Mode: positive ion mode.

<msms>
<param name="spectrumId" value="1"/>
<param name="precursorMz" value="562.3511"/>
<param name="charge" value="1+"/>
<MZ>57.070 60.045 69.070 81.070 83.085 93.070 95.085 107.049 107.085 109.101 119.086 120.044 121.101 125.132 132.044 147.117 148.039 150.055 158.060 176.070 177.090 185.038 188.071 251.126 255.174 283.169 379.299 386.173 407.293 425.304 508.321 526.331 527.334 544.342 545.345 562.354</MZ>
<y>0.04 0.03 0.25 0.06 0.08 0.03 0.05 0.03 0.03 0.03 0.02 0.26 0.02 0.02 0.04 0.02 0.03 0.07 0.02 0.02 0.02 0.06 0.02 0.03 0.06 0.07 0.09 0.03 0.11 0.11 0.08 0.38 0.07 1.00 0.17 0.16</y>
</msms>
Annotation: The ion is best explained as C35H48NO5+. Retention 8.9 min.

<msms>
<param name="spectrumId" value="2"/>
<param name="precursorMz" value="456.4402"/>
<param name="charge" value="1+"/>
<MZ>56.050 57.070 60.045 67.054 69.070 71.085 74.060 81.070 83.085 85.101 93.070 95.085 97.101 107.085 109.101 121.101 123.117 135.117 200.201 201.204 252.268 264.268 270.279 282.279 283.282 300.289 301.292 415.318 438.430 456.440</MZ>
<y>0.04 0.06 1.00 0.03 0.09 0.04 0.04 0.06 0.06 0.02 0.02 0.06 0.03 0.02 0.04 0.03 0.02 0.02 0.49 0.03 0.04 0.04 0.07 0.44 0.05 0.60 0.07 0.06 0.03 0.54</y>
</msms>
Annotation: Fragment formulas: 300.289 C18H38NO2+, 60.045 C2H6NO+. Best ion formula, uncertain: C28H58NO3+. Retention 8.7 min.

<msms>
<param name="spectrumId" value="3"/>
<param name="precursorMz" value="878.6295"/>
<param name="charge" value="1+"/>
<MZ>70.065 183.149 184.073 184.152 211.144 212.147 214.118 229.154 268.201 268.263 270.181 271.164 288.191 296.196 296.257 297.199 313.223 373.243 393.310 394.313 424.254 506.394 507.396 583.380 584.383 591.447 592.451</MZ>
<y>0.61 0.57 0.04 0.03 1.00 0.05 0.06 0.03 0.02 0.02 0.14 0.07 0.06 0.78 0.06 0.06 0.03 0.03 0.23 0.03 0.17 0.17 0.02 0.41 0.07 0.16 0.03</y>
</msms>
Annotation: Not annotated. Retention 8.7 min.

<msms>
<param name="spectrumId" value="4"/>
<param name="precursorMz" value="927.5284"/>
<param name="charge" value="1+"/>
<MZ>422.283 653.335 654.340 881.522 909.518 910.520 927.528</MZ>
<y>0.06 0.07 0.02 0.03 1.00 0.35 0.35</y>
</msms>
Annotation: No confident match or formula. Retention 8.8 min.

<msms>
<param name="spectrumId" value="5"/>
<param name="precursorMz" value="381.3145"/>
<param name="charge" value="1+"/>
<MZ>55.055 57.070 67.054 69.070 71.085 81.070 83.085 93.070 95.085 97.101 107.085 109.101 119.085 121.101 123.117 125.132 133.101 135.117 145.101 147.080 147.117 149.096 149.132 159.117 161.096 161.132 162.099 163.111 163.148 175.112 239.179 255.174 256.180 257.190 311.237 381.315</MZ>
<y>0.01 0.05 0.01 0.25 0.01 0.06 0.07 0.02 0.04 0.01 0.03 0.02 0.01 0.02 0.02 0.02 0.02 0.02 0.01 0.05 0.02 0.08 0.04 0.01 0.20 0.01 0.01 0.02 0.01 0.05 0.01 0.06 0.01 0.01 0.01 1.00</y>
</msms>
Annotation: Fragments: 161.096 C11H13O+, 149.096 C10H13O+, 69.070 C5H9+. Best ion formula, uncertain: C27H41O+. Retention 9.0 min.

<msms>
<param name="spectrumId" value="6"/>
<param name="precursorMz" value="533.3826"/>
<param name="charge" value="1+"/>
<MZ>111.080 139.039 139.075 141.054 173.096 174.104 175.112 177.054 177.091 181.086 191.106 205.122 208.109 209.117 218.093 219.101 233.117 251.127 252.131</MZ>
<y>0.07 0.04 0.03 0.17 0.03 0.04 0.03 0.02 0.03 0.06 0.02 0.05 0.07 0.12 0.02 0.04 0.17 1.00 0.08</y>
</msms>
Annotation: Ion formula C32H53O6+; adduct and structure open. Retention 9.2 min.

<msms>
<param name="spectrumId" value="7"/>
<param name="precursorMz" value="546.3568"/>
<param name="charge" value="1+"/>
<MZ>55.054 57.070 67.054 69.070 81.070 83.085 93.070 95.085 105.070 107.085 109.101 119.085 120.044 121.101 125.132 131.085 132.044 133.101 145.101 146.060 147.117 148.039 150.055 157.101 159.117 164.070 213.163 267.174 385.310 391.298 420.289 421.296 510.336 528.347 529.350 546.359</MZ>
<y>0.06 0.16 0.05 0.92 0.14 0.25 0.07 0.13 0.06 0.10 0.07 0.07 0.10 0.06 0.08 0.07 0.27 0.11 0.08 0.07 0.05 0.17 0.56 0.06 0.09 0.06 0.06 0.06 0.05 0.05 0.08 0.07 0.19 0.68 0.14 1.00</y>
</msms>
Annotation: The ion is best explained as C35H48NO4+. Retention 9.4 min.

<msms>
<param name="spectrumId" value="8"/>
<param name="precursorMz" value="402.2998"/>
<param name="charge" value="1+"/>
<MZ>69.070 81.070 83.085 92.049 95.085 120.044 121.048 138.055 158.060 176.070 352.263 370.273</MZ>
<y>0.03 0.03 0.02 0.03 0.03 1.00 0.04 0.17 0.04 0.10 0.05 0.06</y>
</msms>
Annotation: Ion formula C25H40NO3+; adduct and structure open. Retention 8.9 min.

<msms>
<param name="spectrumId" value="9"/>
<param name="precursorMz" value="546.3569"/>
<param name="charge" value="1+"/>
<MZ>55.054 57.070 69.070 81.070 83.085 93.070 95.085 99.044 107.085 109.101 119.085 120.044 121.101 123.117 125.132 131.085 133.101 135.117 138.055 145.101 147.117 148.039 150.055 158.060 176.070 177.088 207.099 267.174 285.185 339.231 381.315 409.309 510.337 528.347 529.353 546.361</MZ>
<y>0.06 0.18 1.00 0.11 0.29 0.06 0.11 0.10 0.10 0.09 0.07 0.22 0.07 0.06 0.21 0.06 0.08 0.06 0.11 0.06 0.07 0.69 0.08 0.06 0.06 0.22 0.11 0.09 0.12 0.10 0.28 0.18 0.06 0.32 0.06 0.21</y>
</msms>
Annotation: Precursor ion composition C35H48NO4+; no structure assigned. Retention 9.0 min.

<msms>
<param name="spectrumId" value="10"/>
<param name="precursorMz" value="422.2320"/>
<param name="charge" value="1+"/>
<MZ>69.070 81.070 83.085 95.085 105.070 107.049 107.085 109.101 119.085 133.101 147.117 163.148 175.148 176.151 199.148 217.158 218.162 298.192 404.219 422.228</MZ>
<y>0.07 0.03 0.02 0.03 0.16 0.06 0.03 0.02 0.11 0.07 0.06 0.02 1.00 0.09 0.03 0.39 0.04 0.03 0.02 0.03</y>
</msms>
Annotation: Main product ions: 217.158 C15H21O+, 175.148 C13H19+, 133.101 C10H13+, 119.085 C9H11+, 105.070 C8H9+, 69.070 C5H9+. Ion formula C26H32NO4+; adduct and structure open. Retention 8.6 min.

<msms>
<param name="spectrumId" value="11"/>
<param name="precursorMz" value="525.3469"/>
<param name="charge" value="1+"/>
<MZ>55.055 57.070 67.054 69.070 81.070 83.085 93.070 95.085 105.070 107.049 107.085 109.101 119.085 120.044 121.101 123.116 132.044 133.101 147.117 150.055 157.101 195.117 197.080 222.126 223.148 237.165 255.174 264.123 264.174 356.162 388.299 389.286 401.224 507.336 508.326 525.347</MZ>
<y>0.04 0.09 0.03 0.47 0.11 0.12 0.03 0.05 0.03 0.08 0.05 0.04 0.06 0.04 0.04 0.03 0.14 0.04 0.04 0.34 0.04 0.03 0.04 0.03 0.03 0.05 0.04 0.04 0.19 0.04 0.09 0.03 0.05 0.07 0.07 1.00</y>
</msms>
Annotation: Ion C35H45N2O2+; neutral C35H44N2O2, RDBE 15; structure open. Retention 9.0 min.

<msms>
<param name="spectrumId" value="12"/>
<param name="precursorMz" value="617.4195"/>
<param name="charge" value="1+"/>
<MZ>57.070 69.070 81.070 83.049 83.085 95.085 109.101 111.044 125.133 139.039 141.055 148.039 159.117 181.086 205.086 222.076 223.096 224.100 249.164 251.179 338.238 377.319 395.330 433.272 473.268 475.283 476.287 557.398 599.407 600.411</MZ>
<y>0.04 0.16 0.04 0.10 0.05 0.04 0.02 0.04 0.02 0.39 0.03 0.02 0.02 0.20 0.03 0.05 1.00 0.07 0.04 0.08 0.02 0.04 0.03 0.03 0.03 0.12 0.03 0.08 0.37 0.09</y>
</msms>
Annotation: Best ion formula, uncertain: C40H57O5+. Retention 8.7 min.

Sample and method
Species: Alternaria
MS platform: Q Exactive
Study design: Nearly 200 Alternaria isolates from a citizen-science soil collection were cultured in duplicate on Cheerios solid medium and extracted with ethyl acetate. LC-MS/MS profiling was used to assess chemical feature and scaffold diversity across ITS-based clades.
Material: fungal culture extract
Method: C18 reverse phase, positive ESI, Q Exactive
Extract: ethyl acetate
Time: 3 weeks
Study: Chemical and Genetic Fungal Diversity
Keywords: LCMS, ALTERNARIA
